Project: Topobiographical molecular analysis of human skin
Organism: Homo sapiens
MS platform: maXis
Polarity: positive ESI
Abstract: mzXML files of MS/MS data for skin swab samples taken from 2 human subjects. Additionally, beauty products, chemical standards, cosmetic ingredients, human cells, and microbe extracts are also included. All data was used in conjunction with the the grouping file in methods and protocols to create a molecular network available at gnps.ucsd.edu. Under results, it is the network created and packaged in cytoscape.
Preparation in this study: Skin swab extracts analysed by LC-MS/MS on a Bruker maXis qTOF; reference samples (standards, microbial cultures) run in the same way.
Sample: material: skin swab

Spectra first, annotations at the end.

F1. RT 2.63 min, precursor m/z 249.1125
Major (> 25 %) at m/z 249.111 [C14H17O4+ (precursor)].
Moderate (5–25 %) at m/z 115.052 [C9H7+] 128.062 131.084 [C10H11+] 159.080 [C11H11O+ (loss of C3H6O3)] 187.072 [C12H11O2+ (loss of C2H6O2)] 204.077 231.100 [C14H15O3+ (loss of H2O)].
Minor (≤ 5 %) at m/z 116.060 141.070 [C11H9+] 142.073 144.056 145.061 157.064 [C11H9O+ (loss of C3H8O3)] 161.095 [C11H13O+ (loss of C3H4O3)] 169.066 [C12H9O+ (loss of C2H8O3)] 174.065 188.079 189.090 [C12H13O2+ (loss of C2H4O2)] 219.100 [C13H15O3+ (loss of CH2O)] 221.116 [C13H17O3+ (loss of CO)] 233.110.
F2. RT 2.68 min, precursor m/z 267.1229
Major (> 25 %) at m/z 249.111 [C14H17O4+ (loss of H2O)].
Moderate (5–25 %) at m/z 115.053 [C9H7+] 116.061 128.059 141.069 [C11H9+] 144.056 157.062 [C11H9O+] 159.077 187.073 [C12H11O2+ (loss of C2H8O3)] 204.079 250.113 265.140 267.121 [C14H19O5+ (precursor)].
Minor (≤ 5 %) at m/z 129.067 [C10H9+] 131.084 [C10H11+] 143.046 160.048 161.092 171.079 173.060 199.074 219.102.
F3. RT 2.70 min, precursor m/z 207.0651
Major (> 25 %) at m/z 147.043 [C9H7O2+ (loss of C2H4O2)] 175.037 [C10H7O3+ (loss of CH4O)] 192.041 207.064 [C11H11O4+ (precursor)].
Moderate (5–25 %) at m/z 105.031 107.048 [C7H7O+] 109.066 [C7H9O+ (loss of C4H2O3)] 119.048 [C8H7O+ (loss of C3H4O3)] 123.080 [C8H11O+ (loss of C3O3)] 125.092 133.102 145.099 148.049 149.096 149.129 151.075 [C9H11O2+ (loss of C2O2)] 151.114 163.935 176.043 179.070 [C10H11O3+ (loss of CO)] 183.060 201.097.
F4. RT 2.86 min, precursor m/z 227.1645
Major (> 25 %) at m/z 109.099 [C8H13+] 151.111 [C10H15O+ (loss of C3H8O2)] 167.141 [C11H19O+ (loss of C2H4O2)] 173.132 [C13H17+ (loss of 3 H2O)] 209.151 [C13H21O2+ (loss of H2O)] 225.108.
Moderate (5–25 %) at m/z 105.033 [C7H5O+] 110.102 111.042 [C6H7O2+] 119.086 [C9H11+] 121.101 [C9H13+] 123.079 [C8H11O+] 125.097 127.075 [C7H11O2+] 127.110 [C8H15O+] 133.100 [C10H13+ (loss of C3H10O3)] 149.056 149.092 149.131 [C11H17+ (loss of C2H6O3)] 153.088 191.143 [C13H19O+ (loss of 2 H2O)] 210.154.
F5. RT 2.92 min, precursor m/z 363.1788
Major (> 25 %) at m/z 133.063 [C9H9O+] 137.058 [C8H9O2+] 163.075 [C10H11O2+] 164.080 282.090 295.129 [C19H19O3+ (loss of CH8O3)].
Moderate (5–25 %) at m/z 94.042 103.058 105.034 [C7H5O+] 122.037 131.048 [C9H7O+] 143.104 [C8H15O2+] 151.074 [C9H11O2+] 173.096 [C12H13O+] 175.074 [C11H11O2+] 181.043 189.095 203.102 250.196 291.098 327.161 328.176.

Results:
F1 (249.1125): The ion is C14H17O4+.
F2 (267.1229): C14H19O5+; most likely C14H18O5 as [M+H]+. No structure assigned.
F3 (207.0651): The ion is C11H11O4+.
Candidates for C11H12O5 [M+H-H2O]+, with the chance of each: Sinapic acid, COc1cc(C=CC(=O)O)cc(OC)c1O: 0.24; none of these: 0.76
F4 (227.1645): C13H23O3+; most likely C13H22O3 as [M+H]+. No structure assigned.
F5 (363.1788): The ion is C20H27O6+.
